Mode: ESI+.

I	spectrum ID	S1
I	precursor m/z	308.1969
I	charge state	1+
84.0451[2] C4H6NO+,
84.0815[5] C5H10N+,
86.0971[2] C5H12N+,
102.0919[1] C5H12NO+,
126.0552[3] C6H8NO2+ (loss of C10H18N2O),
126.0920[1] C7H12NO+ (loss of C9H14N2O2),
129.1028[1] C6H13N2O+ (loss of C10H13NO2),
130.0864[2] C6H12NO2+ (loss of C10H14N2O),
137.1076[12] C8H13N2+ (loss of C8H13NO3),
138.0551[11] C7H8NO2+ (loss of C9H18N2O),
144.0655[2] C6H10NO3+ (loss of C10H16N2),
168.0661[3] C8H10NO3+ (loss of C8H16N2),
186.0765[2],
211.1056[3],
220.1807[2] C13H22N3+ (loss of C3H4O3),
221.1652[4] C13H21N2O+ (loss of C3H5NO2),
222.1960[1] C13H24N3+ (loss of C3H2O3),
262.1909[2] C15H24N3O+ (loss of CH2O2),
264.2072[11] C15H26N3O+ (loss of CO2),
266.1866[8] C14H24N3O2+ (loss of C2H2O),
290.1878[2] C16H24N3O2+ (loss of H2O),
308.1969[100] C16H26N3O3+ (precursor)
-> C16H26N3O3+; most likely C16H25N3O3 as [M+H]+. No structure assigned. Likely class: Carboxylic acids and derivatives. Eluted at 109 s.
Possible structures for C16H25N3O3 [M+H]+ (probability): CC(=O)NC(CCCCNCCCc1cccnc1)C(=O)O (in silico), p=0.17; none of these, p=0.83

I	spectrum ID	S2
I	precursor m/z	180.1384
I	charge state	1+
84.0816[1] C5H10N+ (loss of C6H8O),
85.0291[1],
91.0549[2] C7H7+ (loss of C4H11NO),
93.0579[1],
105.0340[1],
105.0704[7] C8H9+ (loss of C3H9NO),
107.0497[1] C7H7O+ (loss of C4H11N),
108.0450[1] C6H6NO+ (loss of C5H12),
110.0603[1] C6H8NO+ (loss of C5H10),
117.0703[3] C9H9+ (loss of C2H9NO),
120.0813[1] C8H10N+ (loss of C3H8O),
127.0391[1],
129.1024[1],
134.0600[2],
134.0967[15] C9H12N+ (loss of C2H6O),
136.1123[14] C9H14N+ (loss of C2H4O),
138.0915[1] C8H12NO+ (loss of C3H6),
152.0708[2],
162.0555[1],
162.0916[1],
163.1232[4],
180.1385[100] C11H18NO+ (precursor)
-> Ion formula C11H18NO+; adduct and structure open. Eluted at 108 s.

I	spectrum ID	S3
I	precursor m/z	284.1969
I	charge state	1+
84.0816[4] C5H10N+,
95.0609[4] C5H7N2+ (loss of C9H19NO3),
105.0705[5] C8H9+ (loss of C6H17N3O3),
110.0718[38] C5H8N3+ (loss of C9H18O3),
112.0874[4] C5H10N3+ (loss of C9H16O3),
134.0966[5] C9H12N+ (loss of C5H14N2O3),
156.0771[18] C6H10N3O2+ (loss of C8H16O),
177.1387[5] C11H17N2+ (loss of C3H9NO3),
189.1388[3] C12H17N2+ (loss of C2H9NO3),
194.1660[2] C11H20N3+ (loss of C3H6O3),
203.0819[6],
225.1602[6] C12H21N2O2+ (loss of C2H5NO),
230.1659[4] C14H20N3+ (loss of 3 H2O),
231.1494[3] C14H19N2O+ (loss of 2 H2O + NH3),
238.1918[16] C13H24N3O+ (loss of CH2O2),
249.0870[15],
249.1590[3] C14H21N2O2+ (loss of H2O + NH3),
252.0848[2],
266.1389[4],
267.0981[3],
267.1703[14] C14H23N2O3+ (loss of NH3),
284.1975[100] C14H26N3O3+ (precursor)
-> C14H26N3O3+; most likely C14H25N3O3 as [M+H]+. No structure assigned. Likely class: Carboxylic acids and derivatives. Eluted at 109 s.

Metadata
Organism: Mus musculus
MS platform: Q Exactive
Study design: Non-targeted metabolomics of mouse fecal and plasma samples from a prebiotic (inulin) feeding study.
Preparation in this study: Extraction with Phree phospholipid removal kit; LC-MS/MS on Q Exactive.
Treatment: inulin prebiotic
Extract: Phree phospholipid removal kit
Material: feces
Study: Plasma and Fecal Samples
Accession: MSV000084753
